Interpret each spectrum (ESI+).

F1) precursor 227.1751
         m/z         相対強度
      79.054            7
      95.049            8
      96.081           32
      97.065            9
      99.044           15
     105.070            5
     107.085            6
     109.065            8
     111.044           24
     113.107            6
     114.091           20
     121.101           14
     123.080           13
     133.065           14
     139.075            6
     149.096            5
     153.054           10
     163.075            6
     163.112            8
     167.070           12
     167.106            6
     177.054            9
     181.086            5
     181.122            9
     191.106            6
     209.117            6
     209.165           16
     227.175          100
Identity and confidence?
Best ion formula, uncertain: C12H23N2O2+. (p = 0.82). Retention 4.3 min.
Annotated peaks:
227.175 precursor
209.165 C12H21N2O+ loss of H2O
181.122 C11H17O2+ loss of CH6N2
167.106 C10H15O2+ loss of C2H8N2
163.112 C11H15O+ loss of CH8N2O
149.096 C10H13O+ loss of C2H10N2O
139.075 C8H11O2+ loss of C4H12N2
114.091 C6H12NO+
113.107 C6H13N2+
111.044 C6H7O2+
109.065 C7H9O+
107.085 C8H11+
105.070 C8H9+
99.044 C5H7O2+
97.065 C6H9O+
96.081 C6H10N+
95.049 C6H7O+
79.054 C6H7+

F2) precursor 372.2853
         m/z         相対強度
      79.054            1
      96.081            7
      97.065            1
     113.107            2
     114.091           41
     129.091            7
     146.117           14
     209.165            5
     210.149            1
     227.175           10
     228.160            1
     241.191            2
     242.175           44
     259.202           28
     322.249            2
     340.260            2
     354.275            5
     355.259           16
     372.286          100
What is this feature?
Ion C19H38N3O4+, likely [M+H]+ of C19H37N3O4; structure open. (p = 1.00). Retention 4.3 min.
Annotated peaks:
372.286 precursor
355.259 C19H35N2O4+ loss of NH3
354.275 C19H36N3O3+ loss of H2O
340.260 C18H34N3O3+ loss of CH4O
322.249 C18H32N3O2+ loss of CH6O2
259.202 C13H27N2O3+
242.175 C13H24NO3+
241.191 C13H25N2O2+
227.175 C12H23N2O2+
209.165 C12H21N2O+
146.117 C7H16NO2+
129.091 C7H13O2+
114.091 C6H12NO+
96.081 C6H10N+
Chance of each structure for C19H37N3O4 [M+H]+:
COC(=O)CCCCCNC(=O)CCCCCNC(=O)CCCCCN (in silico) 17%
something else 83%

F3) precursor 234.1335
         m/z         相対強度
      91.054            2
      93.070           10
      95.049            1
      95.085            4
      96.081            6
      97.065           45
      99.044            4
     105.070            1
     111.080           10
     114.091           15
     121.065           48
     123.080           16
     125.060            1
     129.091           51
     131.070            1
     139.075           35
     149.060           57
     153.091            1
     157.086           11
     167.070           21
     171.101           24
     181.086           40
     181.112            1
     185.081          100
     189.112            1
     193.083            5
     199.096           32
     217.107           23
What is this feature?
Ion C10H20NO5+, likely [M+NH4]+ of C10H16O5; structure open. (p = 0.99). Retention 4.3 min.
Annotated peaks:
217.107 C10H17O5+ loss of NH3
199.096 C10H15O4+ loss of H2O + NH3
185.081 C9H13O4+ loss of CH7NO
181.086 C10H13O3+ loss of 2 H2O + NH3
171.101 C9H15O3+ loss of CH5NO2
167.070 C9H11O3+ loss of CH9NO2
157.086 C8H13O3+ loss of C2H7NO2
149.060 C9H9O2+ loss of CH11NO3
139.075 C8H11O2+ loss of C2H9NO3
129.091 C7H13O2+
121.065 C8H9O+
111.080 C7H11O+
99.044 C5H7O2+
97.065 C6H9O+
95.085 C7H11+
93.070 C7H9+

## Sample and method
Source given for the study: environmental samples
Instrument: Q Exactive
Method: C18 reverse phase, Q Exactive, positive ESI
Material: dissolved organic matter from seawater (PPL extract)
Extract: solid phase extraction (PPL), methanol
Title: Lab ETNP 2017 and 2018
Tags: DOM, marine metabolomes
